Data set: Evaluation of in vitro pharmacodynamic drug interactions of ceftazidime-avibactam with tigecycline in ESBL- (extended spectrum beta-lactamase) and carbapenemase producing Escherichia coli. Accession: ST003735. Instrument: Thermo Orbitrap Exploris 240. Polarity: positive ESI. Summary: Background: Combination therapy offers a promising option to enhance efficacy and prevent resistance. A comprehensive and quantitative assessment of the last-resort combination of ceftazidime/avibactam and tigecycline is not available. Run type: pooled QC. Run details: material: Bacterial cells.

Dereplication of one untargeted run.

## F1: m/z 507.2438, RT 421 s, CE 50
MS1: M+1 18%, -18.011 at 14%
70.065  100 C4H8N+ / 72.081  15 C4H10N+ / 91.054  5 C7H7+ / 119.049  4 C8H7O+ / 136.076  22 C8H10NO+ / 169.134  22 C9H17N2O+ / 197.129  10 C10H17N2O2+ / 233.129  5 / 247.129  5 C10H19N2O5+ / 261.124  4 C14H17N2O3+ / 344.181  6 C15H26N3O6+.
Result: C24H35N4O8+; most likely C24H34N4O8 as [M+H]+. No structure assigned. (p = 1.00).
Ranked candidates for C24H34N4O8 [M+H]+: 0.21 CC(C)C(NC(=O)C1CCCN1C(=O)C(N)Cc1ccc(O)cc1)C(=O)NC(CCC(=O)O)C(=O)O (in silico); 0.79 none of these

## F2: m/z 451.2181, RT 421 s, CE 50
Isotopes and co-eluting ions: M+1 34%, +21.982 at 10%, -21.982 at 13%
55.054  8 C4H7+ / 72.081  79 C4H10N+ / 84.045  12 C4H6NO+ / 102.055  11 C4H8NO2+ / 120.081  100 C8H10N+ / 130.050  5 C5H8NO3+ / 131.885  5 / 141.066  7 C6H9N2O2+ / 148.060  5 C5H10NO4+ / 159.076  11 C6H11N2O3+ / 187.071  7 C7H11N2O4+ / 205.082  7 C7H13N2O5+ / 219.150  14.
Result: Composition C21H31N4O7+; not identified further. (p = 1.00)

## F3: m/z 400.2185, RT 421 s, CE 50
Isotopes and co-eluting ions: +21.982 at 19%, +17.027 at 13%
70.065  100 C4H8N+ / 72.081  6 C4H10N+ / 127.086  8 C6H11N2O+ / 155.082  6 C7H11N2O2+ / 169.134  19 C9H17N2O+ / 197.129  5 C10H17N2O2+ / 226.118  5 C10H16N3O3+.
Result: C17H30N5O6+; most likely C17H29N5O6 as [M+H]+. No structure assigned. (p = 1.00).
Ranked candidates for C17H29N5O6 [M+H]+: 0.15 CC(N)C(=O)NCC(=O)N1CCCC1C(=O)NC(C(=O)NCC(=O)O)C(C)C (in silico); 0.03 CC(NC(=O)CN)C(=O)N1CCCC1C(=O)NC(C(=O)NCC(=O)O)C(C)C (in silico); 0.82 none of these

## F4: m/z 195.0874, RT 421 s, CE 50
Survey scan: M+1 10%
70.065  17 C4H8N+ / 81.044  5 C4H5N2+ / 82.052  52 / 83.060  8 C4H7N2+ / 84.044  7 C4H6NO+ / 93.045  5 C5H5N2+ / 95.060  24 C5H7N2+ / 98.061  8 C5H8NO+ (loss of C3H3N3O) / 110.071  100 C5H8N3+ (loss of C3H3NO2) / 122.071  83 C6H8N3+ (loss of C2H3NO2) / 150.066  25 C7H8N3O+ (loss of CH3NO) / 166.061  4 C7H8N3O2+ (loss of CH3N) / 167.093  42 C7H11N4O+ (loss of CO) / 178.061  15 C8H8N3O2+ (loss of NH3) / 195.088  53 C8H11N4O2+ precursor.
Result: Composition C8H11N4O2+; not identified further. Class: Carboxylic acids and derivatives. Possibly formed in the source. (p = 1.00)

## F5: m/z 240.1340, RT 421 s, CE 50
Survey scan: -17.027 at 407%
56.050  9 C3H6N+ / 83.060  40 C4H7N2+ / 84.081  92 C5H10N+ / 110.071  16 C5H8N3+ / 111.075  11 / 122.072  10 C6H8N3+ / 123.075  14 / 129.066  29 C5H9N2O2+ / 129.102  9 C6H13N2O+ / 149.107  25 C9H13N2+ (loss of C2H5NO3) / 168.096  9 / 177.102  10 C10H13N2O+ (loss of CH5NO2) / 194.129  45 C10H16N3O+ (loss of CH2O2) / 195.090  9 / 195.113  55 C10H15N2O2+ (loss of CH3NO) / 196.091  25 / 223.108  28 C11H15N2O3+ (loss of NH3) / 240.135  100 C11H18N3O3+ precursor.
Result: Composition C11H18N3O3+; not identified further. (p = 0.99)

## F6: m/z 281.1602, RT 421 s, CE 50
55.054  19 C4H7+ / 72.081  100 C4H10N+ / 95.060  35 C5H7N2+ / 98.096  4 C6H12N+ / 107.060  9 C6H7N2+ / 110.071  9 C5H8N3+ / 122.071  13 C6H8N3+ / 136.076  11 C8H10NO+ / 182.081  5 C9H12NO3+ (loss of C4H9N3).
Result: Composition C13H21N4O3+; not identified further. This ion alone may not settle the call. (p = 0.94)

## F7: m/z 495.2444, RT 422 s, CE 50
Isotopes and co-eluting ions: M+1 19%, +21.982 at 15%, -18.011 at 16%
55.054  11 C4H7+ / 56.050  13 C3H6N+ / 70.065  27 C4H8N+ / 72.081  100 C4H10N+ / 74.060  38 C3H8NO+ / 84.044  22 C4H6NO+ / 101.071  14 C4H9N2O+ / 102.055  22 C4H8NO2+ / 112.076  8 C6H10NO+ / 120.081  18 C8H10N+ / 127.087  6 C6H11N2O+ / 140.070  30 C7H10NO2+ / 159.077  6 C6H11N2O3+ / 166.086  8 C9H12NO2+ / 168.066  7 C8H10NO3+ / 185.092  8 C8H13N2O3+ / 203.103  55 C8H15N2O4+ / 231.098  45 C9H15N2O5+.
Result: Composition C23H35N4O8+; not identified further. Class: Carboxylic acids and derivatives. (p = 1.00)

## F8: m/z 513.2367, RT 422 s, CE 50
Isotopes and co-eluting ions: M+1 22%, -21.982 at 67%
56.049  70 C3H6N+ / 70.065  100 C4H8N+ / 72.081  49 C4H10N+ / 74.060  63 C3H8NO+ / 91.054  25 C7H7+ / 104.874  15 / 110.071  99 C5H8N3+ / 120.081  20 C8H10N+ / 129.162  19 / 159.821  14 / 166.061  17 C7H8N3O2+ / 166.087  20 C9H12NO2+ / 173.129  44 C8H17N2O2+ / 175.086  21 C10H11N2O+ / 201.123  15 C9H17N2O3+ / 249.124  60 C13H17N2O3+ / 251.151  16 C12H19N4O2+ / 383.270  16.
Result: C23H37N4O7S+; most likely C23H36N4O7S as [M+H]+. No structure assigned. (p = 0.94)

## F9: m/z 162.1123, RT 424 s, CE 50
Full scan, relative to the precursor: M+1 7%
43.018  25 C2H3O+ / 57.033  7 C3H5O+ / 60.081  59 C3H10N+ / 85.028  32 C4H5O2+ (loss of C3H11NO) / 102.091  23 C5H12NO+ (loss of C2H4O2) / 103.039  52 C4H7O3+ (loss of C3H9N) / 162.112  100 C7H16NO3+ precursor.
Result: Composition C7H16NO3+; not identified further. (p = 1.00)

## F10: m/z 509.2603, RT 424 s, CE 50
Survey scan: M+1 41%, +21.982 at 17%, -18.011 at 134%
55.054  10 C4H7+ / 70.065  9 C4H8N+ / 72.081  97 C4H10N+ / 91.054  10 C7H7+ / 119.049  10 C8H7O+ / 136.076  100 C8H10NO+ / 148.060  11 C5H10NO4+ / 235.145  36 C13H19N2O2+ / 247.129  8 C10H19N2O5+ / 263.140  10 C14H19N2O3+.
Result: C24H37N4O8+; most likely C24H36N4O8 as [M+H]+. No structure assigned. (p = 0.99).
Ranked candidates for C24H36N4O8 [M+H]+: 0.08 CC(C)C(NC(=O)C(N)Cc1ccc(O)cc1)C(=O)NC(C(=O)NC(CCC(=O)O)C(=O)O)C(C)C (in silico); 0.04 CC(C)C(N)C(=O)NC(Cc1ccc(O)cc1)C(=O)NC(C(=O)NC(CCC(=O)O)C(=O)O)C(C)C (in silico); 0.88 none of these

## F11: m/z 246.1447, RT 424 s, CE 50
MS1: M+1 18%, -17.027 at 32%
69.070  59 C5H9+ / 70.065  46 C4H8N+ / 71.068  19 / 72.081  12 C4H10N+ / 84.081  24 C5H10N+ / 85.039  23 C3H5N2O+ / 86.096  100 C5H12N+ / 87.055  45 C3H7N2O+ / 87.099  48 / 98.023  16 C4H4NO2+ / 110.023  59 C5H4NO2+ / 113.107  38 C6H13N2+ / 124.039  17 C6H6NO2+ / 141.102  70 C7H13N2O+ / 166.086  45 C9H12NO2+ (loss of CH8N2O2) / 183.115  11 / 187.107  29 C8H15N2O3+ (loss of C2H5NO) / 212.092  19.
Result: C10H20N3O4+; most likely C10H19N3O4 as [M+H]+. No structure assigned. (p = 1.00)

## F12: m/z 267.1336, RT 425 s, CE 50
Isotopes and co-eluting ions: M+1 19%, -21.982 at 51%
56.049  26 C3H6N+ / 58.065  8 C3H8N+ / 74.060  100 C3H8NO+ / 84.044  9 C4H6NO+ / 120.081  81 C8H10N+ phenylalanine immonium / 166.087  27 C9H12NO2+.
Result: H-Thr-Phe-OH, C13H18N2O4, [M+H]+, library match (level 2). SMILES CC(O)C(N)C(=O)NC(Cc1ccccc1)C(=O)O

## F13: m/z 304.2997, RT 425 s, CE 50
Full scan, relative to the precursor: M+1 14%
56.049  7 C3H6N+ / 58.065  59 C3H8N+ / 70.065  15 C4H8N+ / 84.081  41 C5H10N+ / 86.096  4 C5H12N+ / 91.054  100 C7H7+ / 110.096  26 C7H12N+ / 173.129  6 / 212.238  23 C14H30N+ (loss of C7H8) / 304.300  32 C21H38N+ precursor.
Result: Composition C21H38N+; not identified further. (p = 1.00)

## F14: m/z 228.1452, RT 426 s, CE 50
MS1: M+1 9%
60.056  6 / 70.065  7 C4H8N+ / 98.060  31 C5H8NO+ / 99.055  17 C4H7N2O+ / 141.102  57 C7H13N2O+ (loss of C2H5N3O) / 169.097  100 C8H13N2O2+ (loss of CH5N3) / 211.119  7 C9H15N4O2+ (loss of NH3) / 228.145  32 C9H18N5O2+ precursor.
Result: C9H18N5O2+; most likely C9H17N5O2 as [M+H]+. No structure assigned. (p = 0.98).
Ranked candidates for C9H17N5O2 [M+H]+: 0.15 CC1NC(=O)C(CCCNC(=N)N)NC1=O (in silico); 0.85 none of these

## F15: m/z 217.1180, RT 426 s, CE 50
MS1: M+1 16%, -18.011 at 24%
55.054  9 C4H7+ / 67.054  5 C5H7+ / 70.065  11 C4H8N+ / 72.081  67 C4H10N+ / 84.081  100 C5H10N+ / 85.065  5 C5H9O+ / 129.102  17 C6H13N2O+ (loss of C3H4O3) / 130.086  6 C6H12NO2+ (loss of C3H5NO2) / 217.118  4 C9H17N2O4+ precursor.
Result: C9H17N2O4+; most likely C9H16N2O4 as [M+H]+. No structure assigned. (p = 0.96).
Ranked candidates for C9H16N2O4 [M+H]+: 0.05 2,5-Bis(acetylamino)pentanoic acid, CC(=O)NCCCC(NC(C)=O)C(=O)O; 0.04 6-acetamido-2-formamidohexanoic acid, CC(=O)NCCCCC(NC=O)C(=O)O; 0.03 6-amino-2-(2-oxopropanoylamino)hexanoic acid, CC(=O)C(=O)NC(CCCCN)C(=O)O (in silico); 0.03 2-acetamido-6-formamidohexanoic acid, CC(=O)NC(CCCCNC=O)C(=O)O (in silico); 0.85 none of these

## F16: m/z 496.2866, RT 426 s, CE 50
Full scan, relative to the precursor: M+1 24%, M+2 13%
70.065  100 C4H8N+ / 84.044  13 C4H6NO+ / 86.096  30 C5H12N+ / 116.070  5 C5H10NO2+ / 158.092  6 C6H12N3O2+ / 175.120  8 C6H15N4O2+ / 181.097  22 C9H13N2O2+ / 209.092  10 C10H13N2O3+ / 496.287  27 C22H38N7O6+ precursor.
Result: Composition C22H38N7O6+; not identified further. (p = 0.98)

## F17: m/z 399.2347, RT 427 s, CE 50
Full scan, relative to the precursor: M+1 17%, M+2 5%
70.065  100 C4H8N+ / 84.044  54 C4H6NO+ / 86.096  48 C5H12N+ / 95.060  9 C5H7N2+ / 112.087  23 C5H10N3+ / 115.086  21 C5H11N2O+ / 116.071  23 C5H10NO2+ / 129.066  13 C5H9N2O2+ / 132.102  7 / 158.092  16 C6H12N3O2+ / 175.118  12 C6H15N4O2+ / 181.096  12 / 197.128  12 C10H17N2O2+ / 209.093  10 / 240.147  7 / 251.115  7 / 286.151  60 / 399.235  46 C17H31N6O5+ precursor.
Result: C17H30N6O5, [M+H]+: Pyroglutamylisoleucylarginine or an isomer (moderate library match). CCC(C)C(NC(=O)C1CCC(=O)N1)C(=O)NC(CCCN=C(N)N)C(=O)O

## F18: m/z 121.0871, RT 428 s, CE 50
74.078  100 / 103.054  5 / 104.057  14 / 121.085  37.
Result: Not annotated.

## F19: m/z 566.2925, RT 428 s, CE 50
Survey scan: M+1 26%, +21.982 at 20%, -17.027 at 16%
70.065  100 C4H8N+ / 91.948  5 / 127.086  25 C6H11N2O+ / 141.102  8 C7H13N2O+ / 155.081  30 C7H11N2O2+ / 169.096  5 C8H13N2O2+ / 179.829  4 / 187.108  14 C8H15N2O3+ / 208.106  5 / 226.119  7 C10H16N3O3+ / 244.129  10 C10H18N3O4+ / 283.142  8 / 380.194  7 / 412.216  5 / 469.233  5.
Result: C25H40N7O8+; most likely C25H39N7O8 as [M+H]+. No structure assigned. (p = 0.96)

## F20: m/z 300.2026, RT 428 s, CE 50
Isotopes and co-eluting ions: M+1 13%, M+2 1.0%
55.054  16 / 60.056  5 / 70.065  47 C4H8N+ / 72.081  24 C4H10N+ / 81.070  9 C6H9+ / 98.096  100 C6H12N+ / 112.087  7 C5H10N3+ / 116.070  6 C5H10NO2+ / 141.102  13 C7H13N2O+ / 142.086  8 C7H12NO2+ / 158.092  9 C6H12N3O2+ / 175.119  12 C6H15N4O2+ / 184.108  6 / 239.150  9 / 257.160  5 / 283.176  9 C13H23N4O3+ (loss of NH3) / 300.203  30 C13H26N5O3+ precursor.
Result: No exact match. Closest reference: isoleucylarginine, CCC(C)C(N)C(=O)NC(CCCN=C(N)N)C(=O)O ([M+H]+ 288.2030), shifted by +12.0000 (+C). (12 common, 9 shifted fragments) Formula C13H25N5O3, [M+H]+. The link is tentative.

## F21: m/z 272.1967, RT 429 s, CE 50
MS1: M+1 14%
56.049  4 C3H6N+ / 58.065  48 C3H8N+ / 70.065  33 C4H8N+ / 72.081  8 C4H10N+ / 82.065  9 C5H8N+ / 84.081  100 C5H10N+ / 98.096  4 C6H12N+ / 110.096  57 C7H12N+ / 127.086  5 C6H11N2O+ / 127.123  10 C7H15N2+ / 130.086  5 C6H12NO2+ / 173.128  15 C8H17N2O2+ (loss of C5H9NO) / 255.170  11 C13H23N2O3+ (loss of NH3) / 272.196  5 C13H26N3O3+ precursor.
Result: C13H26N3O3+; most likely C13H25N3O3 as [M+H]+. No structure assigned. (p = 0.87)

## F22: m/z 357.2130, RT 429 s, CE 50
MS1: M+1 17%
70.065  100 C4H8N+ / 71.068  4 / 72.081  24 C4H10N+ / 84.044  22 C4H6NO+ / 84.081  41 C5H10N+ / 85.040  4 C3H5N2O+ / 86.096  16 C5H12N+ / 129.102  12 C6H13N2O+ / 130.050  11 C5H8NO3+ / 130.086  14 C6H12NO2+ / 141.103  6 / 147.077  11 C5H11N2O3+ / 147.113  9 C6H15N2O2+ / 183.113  13 C9H15N2O2+ / 183.148  15 C10H19N2O+ / 260.161  4 C11H22N3O4+ (loss of C5H7NO) / 357.212  9 C16H29N4O5+ precursor.
Result: C16H29N4O5+; most likely C16H28N4O5 as [M+H]+. No structure assigned. (p = 0.98).
Ranked candidates for C16H28N4O5 [M+H]+: 0.19 PyroGlu-Val-Lys, CC(C)C(NC(=O)C1CCC(=O)N1)C(=O)NC(CCCCN)C(=O)O; 0.81 none of these

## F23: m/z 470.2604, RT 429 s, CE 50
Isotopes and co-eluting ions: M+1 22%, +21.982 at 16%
70.065  100 C4H8N+ / 86.096  4 C5H12N+ / 127.087  12 C6H11N2O+ / 169.133  14 C9H17N2O+ / 217.119  7 C9H17N2O4+ / 256.129  5 C11H18N3O4+.
Result: Composition C21H36N5O7+; not identified further. (p = 0.99)

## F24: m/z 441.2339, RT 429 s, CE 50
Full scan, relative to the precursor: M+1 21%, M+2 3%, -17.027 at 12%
70.065  100 C4H8N+ / 169.133  9 C9H17N2O+ / 245.113  32 C10H17N2O5+.
Result: C20H33N4O7+; most likely C20H32N4O7 as [M+H]+. No structure assigned. Class: Polypeptides. (p = 1.00).
Ranked candidates for C20H32N4O7 [M+H]+: 0.16 CC(C)C(NC(=O)C1CCCN1)C(=O)N1CCCC1C(=O)NC(CCC(=O)O)C(=O)O (in silico); 0.03 CC(C)C(N)C(=O)N1CCCC1C(=O)N1CCCC1C(=O)NC(CCC(=O)O)C(=O)O (in silico); 0.81 none of these

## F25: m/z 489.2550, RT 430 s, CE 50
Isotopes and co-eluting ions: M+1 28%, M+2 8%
70.029  7 C3H4NO+ / 70.065  46 C4H8N+ / 72.081  10 C4H10N+ / 84.044  39 C4H6NO+ / 86.096  100 C5H12N+ / 102.055  25 C4H8NO2+ / 120.080  9 C8H10N+ / 130.049  9 C5H8NO3+ / 132.102  9 C6H14NO2+ / 197.128  10 C10H17N2O2+ / 217.082  19 C8H13N2O5+ / 229.118  16 C10H17N2O4+ / 245.076  11 C9H13N2O6+ / 312.155  6 C14H22N3O5+.
Result: C21H37N4O9+; most likely C21H36N4O9 as [M+H]+. No structure assigned. (p = 0.93)

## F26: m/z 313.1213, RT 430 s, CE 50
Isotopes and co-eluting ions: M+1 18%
56.049  92 C3H6N+ / 70.065  8 C4H8N+ / 74.024  8 C2H4NO2+ / 74.060  69 C3H8NO+ / 84.044  23 C4H6NO+ / 91.054  100 C7H7+ / 118.066  8 / 120.081  39 C8H10N+ / 130.065  17 C9H8N+ / 154.158  7 / 156.081  8 C11H10N+ / 175.086  58 C10H11N2O+ / 186.091  10 C12H12NO+ / 203.118  25 C12H15N2O+ / 249.123  60 C13H17N2O3+ (loss of CH4OS) / 265.292  8.
Result: C14H21N2O4S+; most likely C14H20N2O4S as [M+H]+. No structure assigned. (p = 0.91).
Ranked candidates for C14H20N2O4S [M+H]+: 0.19 CS(=O)CCC(N)C(=O)NC(Cc1ccccc1)C(=O)O (in silico); 0.81 none of these

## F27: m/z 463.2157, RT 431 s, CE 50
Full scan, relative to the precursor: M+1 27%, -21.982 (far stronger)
70.065  31 C4H8N+ / 138.053  13 C5H9NNaO2+ / 168.115  5 / 170.044  5 / 177.894  5 / 237.121  29 C10H18N2NaO3+ / 267.096  18 C10H16N2NaO5+ / 334.173  62 C15H25N3NaO4+ / 445.205  6 C20H30N4NaO6+ (loss of H2O) / 463.216  100 C20H32N4NaO7+ precursor.
Result: C20H32N4NaO7+; most likely C20H32N4O7 as [M+Na]+. No structure assigned. Class: Polypeptides. (p = 0.99).
Ranked candidates for C20H32N4O7 [M+Na]+: 0.05 CC(C)C(NC(=O)C1CCCN1)C(=O)N1CCCC1C(=O)NC(CCC(=O)O)C(=O)O (in silico); 0.04 CC(C)C(N)C(=O)N1CCCC1C(=O)N1CCCC1C(=O)NC(CCC(=O)O)C(=O)O (in silico); 0.03 CC(C)C(NC(=O)C1CCCN1C(=O)C(N)CCC(=O)O)C(=O)N1CCCC1C(=O)O (in silico); 0.88 none of these

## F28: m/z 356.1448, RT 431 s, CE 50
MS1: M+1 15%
70.065  100 C4H8N+ / 84.044  44 C4H6NO+ / 84.081  9 C5H10N+ / 98.097  7 C6H12N+ / 102.055  12 C4H8NO2+ / 181.098  20 C9H13N2O2+ / 209.093  8.
Result: Composition C15H22N3O7+; not identified further. (p = 1.00).
Ranked candidates: 0.07 Glu-Pro-Glu, NC(CCC(=O)O)C(=O)N1CCCC1C(=O)NC(CCC(=O)O)C(=O)O as [M+H-H2O]+; 0.05 Glu-Glu-Pro, NC(CCC(=O)O)C(=O)NC(CCC(=O)O)C(=O)N1CCCC1C(=O)O as [M+H-H2O]+; 0.04 O=C(O)CCC(NC(=O)C1CCCN1C(=O)C1CCC(=O)N1)C(=O)O as [M+H]+ (in silico); 0.84 none of these

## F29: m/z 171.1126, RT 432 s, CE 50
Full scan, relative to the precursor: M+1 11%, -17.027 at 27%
44.049  44 C2H6N+ / 55.054  7 C4H7+ / 72.081  100 C4H10N+ (loss of C4H5NO2) / 143.118  5 C7H15N2O+ (loss of CO).
Result: Composition C8H15N2O2+; not identified further. (p = 1.00)
